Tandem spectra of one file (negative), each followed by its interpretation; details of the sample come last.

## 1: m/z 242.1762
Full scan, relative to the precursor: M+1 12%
Tall [>33%]: 242.176 [C13H24NO3- (precursor)],225.149 [C13H21O3- (NH3 lost)],181.159 [C12H21O- (CH3NO2 lost)]
Medium [8-33%]: 112.985
Short [<8%]: 59.014 [C2H3O2- (C11H21NO lost)],224.165 [C13H22NO2- (H2O lost)],68.995,182.988,198.113 [C10H16NO3- (C3H8 lost)],126.056 [C6H8NO2- (C7H16O lost)],60.017,103.919,74.919,102.877
Ion C13H24NO3-, likely [M-H]- of C13H25NO3; structure open. Likely class: Fatty Acyls. (p = 0.98). It comes off at 177 s. CE 35.
Chance of each structure for C13H25NO3 [M-H]-: 13-amino-13-oxotridecanoic acid, NC(=O)CCCCCCCCCCCC(=O)O (in silico), p=18% | something else, p=82%

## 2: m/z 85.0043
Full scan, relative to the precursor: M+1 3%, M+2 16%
Tall [>33%]: 85.004 [C2HN2O2- (precursor)]
Short [<8%]: 57.993 [CNO2- (HCN lost)],68.001 [C2N2O-•],62.926
Ion C2HN2O2-, likely [M-H]- of C2H2N2O2; structure open. (p = 0.99). It comes off at 179 s. CE 35.
Chance of each structure for C2H2N2O2 [M-H]-: 1-cyano-N-hydroxyformamide, N#CC(=O)NO, p=48% | Furoxan, [O-][n+]1ccno1, p=8% | something else, p=44%

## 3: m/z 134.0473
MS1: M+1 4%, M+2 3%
Tall [>33%]: 134.047 [C5H4N5- (precursor)],107.036 [C4H3N4- (HCN lost)]
Medium [8-33%]: 92.025 [C4H2N3- (CH2N2 lost)]
Short [<8%]: 65.014 [C3HN2- (C2H3N3 lost)],80.965
[M-H]- of C5H5N5: Adenine, Nc1nc[nH]c2ncnc1-2. (p = 0.95). It comes off at 180 s. CE 35.
Chance of each structure for C5H5N5 [M-H]-: Adenine, Nc1nc[nH]c2ncnc1-2, p=95% | something else, p=5%

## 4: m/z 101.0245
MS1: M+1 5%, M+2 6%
Tall [>33%]: 57.034 [C3H5O- (CO2 lost)],101.024 [C4H5O3- (precursor)],59.014 [C2H3O2- (C2H2O lost)]
Medium [8-33%]: 60.017,55.019 [C3H3O- (CH2O2 lost)]
Short [<8%]: 59.967,73.029 [C3H5O2- (CO lost)],74.003,84.951,64.933,78.893,60.043
Ion formula C4H5O3-; adduct and structure open. (p = 1.00). It comes off at 180 s. CE 35.

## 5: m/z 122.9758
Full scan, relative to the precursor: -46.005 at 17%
Tall [>33%]: 79.957
Medium [8-33%]: 122.975 [C2H3O4S- (precursor)],94.980 [CH3O3S- (CO lost)]
Ion formula C2H3O4S-; adduct and structure open. Likely class: Organic sulfonic acids and derivatives. (p = 1.00). It comes off at 181 s. CE 35.

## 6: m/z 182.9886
Tall [>33%]: 68.995 [CF3- (C2HF3O2 lost)],112.985 [C2F3O2- (CHF3 lost)]
Medium [8-33%]: 61.988
Short [<8%]: 101.024
Ion formula C3HF6O2-; adduct and structure open. Likely class: Organooxygen compounds. (p = 0.99). It comes off at 182 s. CE 35.

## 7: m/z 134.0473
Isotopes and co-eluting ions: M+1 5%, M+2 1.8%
Tall [>33%]: 134.047 [C5H4N5- (precursor)],107.036 [C4H3N4- (HCN lost)]
Medium [8-33%]: 92.025 [C4H2N3- (CH2N2 lost)]
Short [<8%]: 65.014 [C3HN2- (C2H3N3 lost)],80.965
[M-H]- of C5H5N5: Adenine, Nc1nc[nH]c2ncnc1-2. (p = 0.95). It comes off at 185 s. CE 35.
Chance of each structure for C5H5N5 [M-H]-: Adenine, Nc1nc[nH]c2ncnc1-2, p=95% | something else, p=5%

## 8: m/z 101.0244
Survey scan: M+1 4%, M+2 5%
Tall [>33%]: 57.034 [C3H5O- (CO2 lost)],101.024 [C4H5O3- (precursor)],59.014 [C2H3O2- (C2H2O lost)],60.017
Short [<8%]: 55.019 [C3H3O- (CH2O2 lost)],74.003,83.014 [C4H3O2- (H2O lost)],73.953
Ion formula C4H5O3-; adduct and structure open. (p = 1.00). It comes off at 185 s. CE 35.

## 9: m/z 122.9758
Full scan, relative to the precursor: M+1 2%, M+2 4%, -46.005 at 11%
Tall [>33%]: 79.957
Medium [8-33%]: 122.975 [C2H3O4S- (precursor)],94.980 [CH3O3S- (CO lost)]
Ion formula C2H3O4S-; adduct and structure open. Likely class: Organic sulfonic acids and derivatives. (p = 1.00). It comes off at 186 s. CE 35.

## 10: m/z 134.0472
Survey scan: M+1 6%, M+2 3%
Tall [>33%]: 134.047 [C5H4N5- (precursor)],107.036 [C4H3N4- (HCN lost)]
Medium [8-33%]: 92.025 [C4H2N3- (CH2N2 lost)]
Short [<8%]: 65.014 [C3HN2- (C2H3N3 lost)],68.025,80.965
[M-H]- of C5H5N5: Adenine, Nc1nc[nH]c2ncnc1-2. (p = 0.95). It comes off at 190 s. CE 35.
Chance of each structure for C5H5N5 [M-H]-: Adenine, Nc1nc[nH]c2ncnc1-2, p=95% | something else, p=5%

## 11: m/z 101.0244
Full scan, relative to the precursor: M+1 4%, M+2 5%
Tall [>33%]: 57.034 [C3H5O- (CO2 lost)],101.024 [C4H5O3- (precursor)],59.013 [C2H3O2- (C2H2O lost)],60.017
Short [<8%]: 74.003,55.019 [C3H3O- (CH2O2 lost)],73.029 [C3H5O2- (CO lost)],51.029
Ion formula C4H5O3-; adduct and structure open. (p = 1.00). It comes off at 190 s. CE 35.

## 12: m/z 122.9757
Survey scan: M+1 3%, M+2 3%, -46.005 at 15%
Tall [>33%]: 79.957
Medium [8-33%]: 122.975 [C2H3O4S- (precursor)],94.981 [CH3O3S- (CO lost)]
Ion formula C2H3O4S-; adduct and structure open. Likely class: Organic sulfonic acids and derivatives. (p = 1.00). It comes off at 191 s. CE 35.

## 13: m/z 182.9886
Tall [>33%]: 68.995 [CF3- (C2HF3O2 lost)],112.985 [C2F3O2- (CHF3 lost)]
Medium [8-33%]: 61.988
Ion formula C3HF6O2-; adduct and structure open. Likely class: Organooxygen compounds. (p = 0.99). It comes off at 192 s. CE 35.

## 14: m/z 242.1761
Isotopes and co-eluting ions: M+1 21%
Tall [>33%]: 242.176 [C13H24NO3- (precursor)],225.149 [C13H21O3- (NH3 lost)],181.159 [C12H21O- (CH3NO2 lost)]
Medium [8-33%]: 59.013 [C2H3O2- (C11H21NO lost)],112.985
Short [<8%]: 224.165 [C13H22NO2- (H2O lost)],61.988,218.976,68.995,198.113 [C10H16NO3- (C3H8 lost)],126.056 [C6H8NO2- (C7H16O lost)],85.029 [C4H5O2- (C9H19NO lost)],182.988,134.140
Ion formula C13H24NO3-; adduct and structure open. (p = 0.97). It comes off at 193 s. CE 35.

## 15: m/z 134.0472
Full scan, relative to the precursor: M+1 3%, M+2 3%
Tall [>33%]: 134.047 [C5H4N5- (precursor)],107.036 [C4H3N4- (HCN lost)]
Medium [8-33%]: 92.025 [C4H2N3- (CH2N2 lost)]
Short [<8%]: 65.014 [C3HN2- (C2H3N3 lost)],80.965
[M-H]- of C5H5N5: Adenine, Nc1nc[nH]c2ncnc1-2. (p = 0.95). It comes off at 194 s. CE 35.
Chance of each structure for C5H5N5 [M-H]-: Adenine, Nc1nc[nH]c2ncnc1-2, p=95% | something else, p=5%

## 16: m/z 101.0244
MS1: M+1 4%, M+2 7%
Tall [>33%]: 57.034 [C3H5O- (CO2 lost)],59.014 [C2H3O2- (C2H2O lost)],101.024 [C4H5O3- (precursor)]
Medium [8-33%]: 60.017
Short [<8%]: 55.019 [C3H3O- (CH2O2 lost)],84.951,73.029 [C3H5O2- (CO lost)]
Ion formula C4H5O3-; adduct and structure open. (p = 1.00). It comes off at 195 s. CE 35.

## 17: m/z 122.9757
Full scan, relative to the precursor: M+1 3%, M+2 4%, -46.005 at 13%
Tall [>33%]: 79.957
Medium [8-33%]: 122.975 [C2H3O4S- (precursor)],94.980 [CH3O3S- (CO lost)]
Ion formula C2H3O4S-; adduct and structure open. Likely class: Organic sulfonic acids and derivatives. (p = 1.00). It comes off at 196 s. CE 35.

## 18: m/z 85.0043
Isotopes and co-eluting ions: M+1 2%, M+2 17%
Tall [>33%]: 85.004 [C2HN2O2- (precursor)]
Short [<8%]: 57.993 [CNO2- (HCN lost)],68.001 [C2N2O-•],74.929,80.003
Ion C2HN2O2-, likely [M-H]- of C2H2N2O2; structure open. (p = 0.94). It comes off at 197 s. CE 35.

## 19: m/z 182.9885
Tall [>33%]: 68.995 [CF3- (C2HF3O2 lost)],112.985 [C2F3O2- (CHF3 lost)]
Medium [8-33%]: 61.988
Short [<8%]: 109.017
Ion formula C3HF6O2-; adduct and structure open. (p = 0.99). It comes off at 197 s. CE 35.

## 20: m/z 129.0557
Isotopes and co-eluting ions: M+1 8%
Tall [>33%]: 85.029 [C4H5O2- (C2H4O lost)],129.055 [C6H9O3- (precursor)],60.009,57.034 [C3H5O- (C3H4O2 lost)],59.014 [C2H3O2- (C4H6O lost)],87.008 [C3H3O3- (C3H6 lost)],83.050 [C5H7O- (CH2O2 lost)]
Medium [8-33%]: 111.045 [C6H7O2- (H2O lost)],85.066 [C5H9O- (CO2 lost)],58.030,81.034 [C5H5O- (CH4O2 lost)],101.024 [C4H5O3- (C2H4 lost)]
Ion formula C6H9O3-; adduct and structure open. (p = 1.00). It comes off at 198 s. CE 35.

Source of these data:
Source: Homo sapiens
Acquired on: Thermo Orbitrap Fusion Lumos Tribrid
Method: HILIC negative mode
Clinical group: leukemia
Material: pre-infusion CD19 CAR-T cells
Sample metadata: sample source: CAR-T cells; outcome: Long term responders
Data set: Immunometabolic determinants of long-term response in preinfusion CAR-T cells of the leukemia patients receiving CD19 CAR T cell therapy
